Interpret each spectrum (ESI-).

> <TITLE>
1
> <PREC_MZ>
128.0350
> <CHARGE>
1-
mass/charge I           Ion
41.998      224         CNO- (loss of C4H6O2)
44.998      119         CHO2- (loss of C4H5NO)
68.946      33
85.004      71
85.029      673         C4H5O2- (loss of HNCO)
98.856      38
101.024     54          C4H5O3- (loss of HCN)
128.035     1000        precursor
The ion is C5H6NO3-. May be an in-source fragment. (p = 1.00). Retention 2.9 min. CE 30.

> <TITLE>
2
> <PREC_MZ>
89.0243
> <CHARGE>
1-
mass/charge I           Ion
41.003      17          C2HO- (loss of CH4O2)
43.019      155         C2H3O- (loss of CH2O2)
59.014      23          C2H3O2- (loss of CH2O)
60.993      48          CHO3- (loss of C2H4)
71.014      7           C3H3O2- (loss of H2O)
87.008      6
89.024      1000        precursor
The ion is C3H5O3-. (p = 1.00). Retention 2.9 min. CE 30.

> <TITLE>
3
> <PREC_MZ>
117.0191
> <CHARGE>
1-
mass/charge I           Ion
59.014      47          C2H3O2- (loss of C2H2O2)
71.050      43
73.029      1000        C3H5O2- (loss of CO2)
74.025      38
99.009      114         C4H3O3- (loss of H2O)
117.019     801         precursor
The ion is C4H5O4-. (p = 1.00). Retention 2.9 min. CE 30.

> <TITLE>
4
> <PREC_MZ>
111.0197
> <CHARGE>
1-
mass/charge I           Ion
41.998      334         CNO- (loss of C3H3NO)
50.937      18
101.098     18
111.020     1000        precursor
The ion is C4H3N2O2-. May be an in-source fragment. (p = 1.00). Retention 2.9 min. CE 30.

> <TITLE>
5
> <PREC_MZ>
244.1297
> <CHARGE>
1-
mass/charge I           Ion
80.965      111
87.056      156         C3H7N2O-
108.092     103
113.035     217         C4H5N2O2-
130.087     837         C6H12NO2-
143.119     438         C7H15N2O-
200.139     558         C9H18N3O2- (loss of CO2)
244.130     1000        precursor
The ion is C10H18N3O4-. Likely class: Carboxylic acids and derivatives. (p = 1.00). Retention 2.9 min. CE 30.

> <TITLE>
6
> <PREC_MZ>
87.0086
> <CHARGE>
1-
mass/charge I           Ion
41.003      13          C2HO- (loss of CH2O2)
43.019      62          C2H3O- (loss of CO2)
44.014      7
87.009      1000        precursor
The ion is C3H3O3-. (p = 1.00). Retention 2.9 min. CE 30.

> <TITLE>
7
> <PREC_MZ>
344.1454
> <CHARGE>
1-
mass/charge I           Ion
74.025      91          C2H4NO2-
127.052     124         C5H7N2O2-
128.035     171         C5H6NO3-
153.103     150         C8H13N2O-
173.093     130         C7H13N2O3-
183.114     103         C9H15N2O2-
225.124     341         C11H17N2O3-
240.135     344         C11H18N3O3-
269.114     290         C12H17N2O5- (loss of C2H5NO2)
282.145     555         C13H20N3O4- (loss of CH2O3)
284.125     395         C12H18N3O5- (loss of C2H4O2)
300.156     88          C13H22N3O5- (loss of CO2)
326.135     690         C14H20N3O6- (loss of H2O)
344.146     1000        precursor
The ion is C14H22N3O7-. (p = 0.98). Retention 3.0 min. CE 30.

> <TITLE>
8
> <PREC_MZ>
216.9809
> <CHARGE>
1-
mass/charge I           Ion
74.025      68
79.957      55
80.965      716         HO3S-
96.960      74          HO4S-
124.891     74
127.870     260
136.022     88
137.024     1000        C7H5O3- (loss of SO3)
157.051     139
170.884     73
172.991     98          C6H5O4S- (loss of CO2)
187.109     51
199.097     57
216.981     243         precursor
C7H5O6S-; most likely C7H6O6S as [M-H]-. No structure assigned. Likely class: Organic sulfuric acids and derivatives. (p = 0.96). Retention 3.0 min. CE 30.

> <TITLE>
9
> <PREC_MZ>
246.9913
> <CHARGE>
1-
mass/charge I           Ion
79.957      93
80.965      59          HO3S-
118.863     44
123.045     1000        C7H7O2-
167.034     116         C8H7O4- (loss of SO3)
182.887     68
189.860     43
191.812     42
203.001     302         C7H7O5S- (loss of CO2)
246.992     466         precursor
C8H7O7S-; most likely C8H8O7S as [M-H]-. No structure assigned. Likely class: Organic sulfuric acids and derivatives. (p = 0.98). Retention 3.0 min. CE 30.
Ranked candidates for C8H8O7S [M-H]-: 2-[4-hydroxy-3-(sulfooxy)phenyl]acetic acid, O=C(O)Cc1ccc(O)c(OS(=O)(=O)O)c1 0.12; Sulfonyloxydihydroxyphenylacetic acid, O=C(O)Cc1ccc(OS(=O)(=O)O)c(O)c1 0.09; none of these 0.79

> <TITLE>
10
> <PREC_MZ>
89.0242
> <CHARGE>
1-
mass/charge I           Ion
41.003      19          C2HO- (loss of CH4O2)
43.019      146         C2H3O- (loss of CH2O2)
59.014      26          C2H3O2- (loss of CH2O)
60.993      19          CHO3- (loss of C2H4)
71.014      10          C3H3O2- (loss of H2O)
87.009      6
89.024      1000        precursor
The ion is C3H5O3-. May be an in-source fragment. (p = 1.00). Retention 3.0 min. CE 30.

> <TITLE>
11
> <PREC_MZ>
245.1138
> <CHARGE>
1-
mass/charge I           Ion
50.961      39
79.957      104
80.965      89
104.127     47
116.072     372         C5H10NO2-
129.102     220         C6H13N2O-
171.114     126         C8H15N2O2- (loss of C2H2O3)
183.113     55          C9H15N2O2- (loss of CH2O3)
186.136     50
206.950     53
215.103     1000        C9H15N2O4- (loss of CH2O)
245.114     65          precursor
C10H17N2O5-; most likely C10H18N2O5 as [M-H]-. No structure assigned. Likely class: Carboxylic acids and derivatives. (p = 0.95). Retention 3.0 min. CE 30.
Ranked candidates for C10H18N2O5 [M-H]-: CC(=O)NC(CO)C(=O)NC(C(=O)O)C(C)C (in silico) 0.19; none of these 0.81

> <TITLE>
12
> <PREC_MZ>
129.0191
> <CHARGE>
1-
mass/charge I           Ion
44.998      61          CHO2- (loss of C4H4O2)
73.029      24
85.029      1000        C4H5O2- (loss of CO2)
88.040      31
101.024     60          C4H5O3- (loss of CO)
129.019     457         precursor
C5H5O4-; most likely C5H6O4 as [M-H]-. No structure assigned. (p = 0.98). Retention 3.0 min. CE 30.
Ranked candidates for C5H6O4 [M-H]-: Citraconic acid, CC(=CC(=O)O)C(=O)O 0.34; 2-methyl-3,4-dioxobutanoic acid, CC(C(=O)O)C(=O)C=O 0.07; O=C1CCC(C(=O)O)O1 0.04; 2,5-dioxopentanoic acid, O=CCCC(=O)C(=O)O 0.04; none of these 0.51

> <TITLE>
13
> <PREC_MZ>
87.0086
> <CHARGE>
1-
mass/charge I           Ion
41.003      12          C2HO- (loss of CH2O2)
43.019      52          C2H3O- (loss of CO2)
59.014      7           C2H3O2- (loss of CO)
87.009      1000        precursor
The ion is C3H3O3-. (p = 1.00). Retention 3.0 min. CE 30.

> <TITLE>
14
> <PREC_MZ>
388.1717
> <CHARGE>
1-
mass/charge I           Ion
128.035     1000        C5H6NO3-
130.087     88          C6H12NO2-
146.046     360         C5H8NO4-
162.799     38
197.007     37
197.129     95          C10H17N2O2-
200.811     40
223.108     127         C11H15N2O3-
241.119     300         C11H17N2O4-
259.129     441         C11H19N2O5-
307.083     50
326.172     59          C15H24N3O5- (loss of CH2O3)
370.160     97          C16H24N3O7- (loss of H2O)
388.171     500         precursor
The ion is C16H26N3O8-. (p = 1.00). Retention 3.0 min. CE 30.

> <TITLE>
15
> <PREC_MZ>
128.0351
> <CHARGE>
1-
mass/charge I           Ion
41.999      165         CNO- (loss of C4H6O2)
44.998      115         CHO2- (loss of C4H5NO)
85.004      76
85.029      808         C4H5O2- (loss of HNCO)
98.025      70          C4H4NO2- (loss of CH2O)
101.024     79          C4H5O3- (loss of HCN)
128.035     1000        precursor
The ion is C5H6NO3-. May be an in-source fragment. (p = 1.00). Retention 3.0 min. CE 30.

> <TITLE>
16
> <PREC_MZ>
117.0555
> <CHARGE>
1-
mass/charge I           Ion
59.014      62          C2H3O2- (loss of C3H6O)
71.050      393         C4H7O- (loss of CH2O2)
73.029      966         C3H5O2- (loss of C2H4O)
74.025      76
74.033      20
99.008      111
109.034     22
117.056     1000        precursor
The ion is C5H9O3-. (p = 1.00). Retention 3.0 min. CE 30.

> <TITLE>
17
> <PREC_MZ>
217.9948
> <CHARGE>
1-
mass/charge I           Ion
66.992      26
74.024      40
79.957      38
80.965      1000        HO3S-
88.040      35
112.937     33
127.870     156
136.022     117         C7H6NS- (loss of H2O3S)
138.028     79
138.039     68          C7H8NS- (loss of SO3)
138.064     36
146.061     29
174.023     43          C6H8NO3S- (loss of CS)
217.995     410         precursor
C7H8NO3S2-; most likely C7H9NO3S2 as [M-H]-. No structure assigned. (p = 0.98). Retention 3.0 min. CE 30.
Ranked candidates for C7H9NO3S2 [M-H]-: 1-amino-2-(sulfosulfanylmethyl)benzene, Nc1ccccc1CSS(=O)(=O)O 0.24; 1-amino-4-(sulfosulfanylmethyl)benzene, Nc1ccc(CSS(=O)(=O)O)cc1 0.15; none of these 0.61

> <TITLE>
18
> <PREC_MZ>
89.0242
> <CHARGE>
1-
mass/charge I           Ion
41.003      16          C2HO- (loss of CH4O2)
43.019      144         C2H3O- (loss of CH2O2)
59.014      32          C2H3O2- (loss of CH2O)
60.993      20          CHO3- (loss of C2H4)
71.014      12          C3H3O2- (loss of H2O)
89.024      1000        precursor
The ion is C3H5O3-. May be an in-source fragment. (p = 1.00). Retention 3.1 min. CE 30.

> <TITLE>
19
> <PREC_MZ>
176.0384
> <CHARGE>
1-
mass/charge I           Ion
44.998      51
46.996      1000        CH3S-
69.993      47
78.036      62
84.046      238         C4H6NO- (loss of C2H4O2S)
98.025      473         C4H4NO2- (loss of C2H6OS)
128.035     824         C5H6NO3- (loss of CH4S)
132.048     56          C5H10NOS- (loss of CO2)
176.038     672         precursor
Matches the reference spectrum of N-formyl-l-methionine. Formula C6H11NO3S, ion [M-H]-, structure CSCCC(NC=O)C(=O)O. Class: Organic acids and derivatives / Carboxylic acids and derivatives. Retention 3.1 min. CE 30.

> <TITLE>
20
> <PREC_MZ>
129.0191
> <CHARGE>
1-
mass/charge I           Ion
44.998      55          CHO2- (loss of C4H4O2)
85.029      1000        C4H5O2- (loss of CO2)
85.066      20
88.040      27
101.024     75          C4H5O3- (loss of CO)
129.019     462         precursor
C5H5O4-; most likely C5H6O4 as [M-H]-. No structure assigned. (p = 0.98). Retention 3.1 min. CE 30.
Ranked candidates for C5H6O4 [M-H]-: Citraconic acid, CC(=CC(=O)O)C(=O)O 0.34; 2-methyl-3,4-dioxobutanoic acid, CC(C(=O)O)C(=O)C=O 0.07; O=C1CCC(C(=O)O)O1 0.04; 2,5-dioxopentanoic acid, O=CCCC(=O)C(=O)O 0.04; none of these 0.51

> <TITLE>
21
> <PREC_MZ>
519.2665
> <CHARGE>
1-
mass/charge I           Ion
128.035     1000        C5H6NO3-
130.087     291         C6H12NO2-
197.129     24
223.108     117         C11H15N2O3-
241.119     232         C11H17N2O4-
259.129     983         C11H19N2O5-
314.052     21
315.050     71
The ion is C22H39N4O10-. Likely class: Carboxylic acids and derivatives. (p = 0.99). Retention 3.1 min. CE 30.

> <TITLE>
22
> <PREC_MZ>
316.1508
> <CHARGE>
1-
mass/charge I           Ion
128.035     106         C5H6NO3-
130.087     186         C6H12NO2-
141.067     137         C6H9N2O2-
143.119     27
145.062     35
167.046     333         C7H7N2O3-
185.056     100         C7H9N2O4-
187.108     160         C8H15N2O3-
197.128     47          C10H17N2O2-
254.150     285         C12H20N3O3- (loss of CH2O3)
280.129     27
281.113     27
298.140     1000        C13H20N3O5- (loss of H2O)
316.151     198         precursor
The ion is C13H22N3O6-. (p = 1.00). Retention 3.1 min. CE 30.

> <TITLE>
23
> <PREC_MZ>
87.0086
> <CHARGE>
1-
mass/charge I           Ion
41.003      15          C2HO- (loss of CH2O2)
43.019      61          C2H3O- (loss of CO2)
44.014      6
59.014      6           C2H3O2- (loss of CO)
87.009      1000        precursor
The ion is C3H3O3-. May be an in-source fragment. (p = 1.00). Retention 3.1 min. CE 30.

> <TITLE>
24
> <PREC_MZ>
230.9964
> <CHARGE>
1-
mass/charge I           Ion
58.996      20
79.957      33
80.965      23
95.952      28
107.050     42          C7H7O-
151.040     1000        C8H7O3- (loss of SO3)
187.007     46          C7H7O4S- (loss of CO2)
230.996     828         precursor
C8H7O6S-; most likely C8H8O6S as [M-H]-. No structure assigned. (p = 0.99). Retention 3.1 min. CE 30.
Ranked candidates for C8H8O6S [M-H]-: 2-[4-(sulfooxy)phenyl]acetic acid, O=C(O)Cc1ccc(OS(=O)(=O)O)cc1 0.35; 3-Hydroxyphenylaceitic acid sulfate, O=C(O)Cc1cccc(OS(=O)(=O)O)c1 0.04; none of these 0.61

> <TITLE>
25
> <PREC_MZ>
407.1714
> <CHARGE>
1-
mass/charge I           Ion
74.025      34
116.050     61          C8H6N-
117.054     40
159.092     55          C10H11N2-
160.096     42
203.082     741         C11H11N2O2-
204.085     1000
205.088     603
The ion is C22H23N4O4-. Likely class: Indoles and derivatives. This ion alone may not settle the call. (p = 0.98). Retention 3.1 min. CE 30.

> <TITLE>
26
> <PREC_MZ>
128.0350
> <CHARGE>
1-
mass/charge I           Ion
41.998      147         CNO- (loss of C4H6O2)
44.998      27          CHO2- (loss of C4H5NO)
85.004      36
85.029      533         C4H5O2- (loss of HNCO)
97.893      17
101.024     22          C4H5O3- (loss of HCN)
107.121     15
128.035     1000        precursor
The ion is C5H6NO3-. May be an in-source fragment. (p = 1.00). Retention 3.1 min. CE 30.

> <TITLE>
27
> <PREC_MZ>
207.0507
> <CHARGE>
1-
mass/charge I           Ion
59.014      219         C2H3O2-
73.029      471         C3H5O2-
79.957      102
80.965      114
86.017      68
89.025      75          C3H5O3-
101.941     108
133.051     130         C5H9O4- (loss of C2H2O3)
133.149     72
145.931     87
161.045     1000        C6H9O5- (loss of CH2O2)
162.983     93
The ion is C7H11O7-. (p = 1.00). Retention 3.1 min. CE 30.

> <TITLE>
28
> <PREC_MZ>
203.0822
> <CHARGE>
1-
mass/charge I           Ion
74.025      82          C2H4NO2-
116.050     53          C8H6N- (loss of C3H5NO2)
117.054     93
143.070     32
160.040     1000        C9H6NO2- (loss of C2H5N)
160.095     47
161.044     30
The ion is C11H11N2O2-. (p = 1.00). Retention 3.1 min. CE 30.

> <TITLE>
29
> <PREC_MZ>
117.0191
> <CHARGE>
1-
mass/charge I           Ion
59.014      49          C2H3O2- (loss of C2H2O2)
71.014      27
71.050      93
73.029      1000        C3H5O2- (loss of CO2)
74.025      32
76.012      20
99.009      113         C4H3O3- (loss of H2O)
117.019     845         precursor
The ion is C4H5O4-. (p = 1.00). Retention 3.1 min. CE 30.

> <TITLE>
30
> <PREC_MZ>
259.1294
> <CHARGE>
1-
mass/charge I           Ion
74.025      44          C2H4NO2-
80.965      30
128.035     1000        C5H6NO3-
130.087     576         C6H12NO2-
167.083     23
179.119     21
180.066     23
197.130     134         C10H17N2O2- (loss of CH2O3)
215.106     46
223.108     164         C11H15N2O3- (loss of 2 H2O)
241.119     165         C11H17N2O4- (loss of H2O)
259.130     109         precursor
The ion is C11H19N2O5-. Likely class: Carboxylic acids and derivatives. (p = 1.00). Retention 3.1 min. CE 30.

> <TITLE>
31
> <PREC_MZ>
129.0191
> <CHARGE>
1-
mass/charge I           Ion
44.998      48          CHO2- (loss of C4H4O2)
85.029      1000        C4H5O2- (loss of CO2)
101.024     71          C4H5O3- (loss of CO)
129.019     444         precursor
C5H5O4-; most likely C5H6O4 as [M-H]-. No structure assigned. (p = 0.99). Retention 3.1 min. CE 30.
Ranked candidates for C5H6O4 [M-H]-: Citraconic acid, CC(=CC(=O)O)C(=O)O 0.34; 2-methyl-3,4-dioxobutanoic acid, CC(C(=O)O)C(=O)C=O 0.07; O=C1CCC(C(=O)O)O1 0.04; 2,5-dioxopentanoic acid, O=CCCC(=O)C(=O)O 0.04; none of these 0.51

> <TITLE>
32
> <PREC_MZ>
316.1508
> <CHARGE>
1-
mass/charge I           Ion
74.025      73          C2H4NO2-
80.965      79
128.035     502         C5H6NO3-
130.087     1000        C6H12NO2-
141.067     130         C6H9N2O2-
185.056     805         C7H9N2O4-
223.108     90          C11H15N2O3- (loss of C2H7NO3)
241.119     56          C11H17N2O4- (loss of C2H5NO2)
254.151     94          C12H20N3O3- (loss of CH2O3)
272.125     62          C11H18N3O5- (loss of C2H4O)
272.162     44          C12H22N3O4- (loss of CO2)
281.112     50
298.140     270         C13H20N3O5- (loss of H2O)
316.150     381         precursor
The ion is C13H22N3O6-. (p = 1.00). Retention 3.2 min. CE 30.

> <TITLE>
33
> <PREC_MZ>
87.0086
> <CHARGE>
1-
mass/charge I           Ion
41.003      15          C2HO- (loss of CH2O2)
43.019      59          C2H3O- (loss of CO2)
87.009      1000        precursor
The ion is C3H3O3-. (p = 1.00). Retention 3.2 min. CE 30.

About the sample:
Sample origin: Mus musculus
Instrument: Thermo Orbitrap Exploris 120
Preparation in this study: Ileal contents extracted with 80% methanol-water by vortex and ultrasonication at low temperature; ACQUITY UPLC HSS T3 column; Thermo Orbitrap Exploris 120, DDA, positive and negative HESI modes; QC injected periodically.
This injection: extract: 80% methanol-water; treatment: saline control (gavage); material: ileal contents; dose: 0 mg/kg; strain: C57BL/6J; time: 8 weeks
Data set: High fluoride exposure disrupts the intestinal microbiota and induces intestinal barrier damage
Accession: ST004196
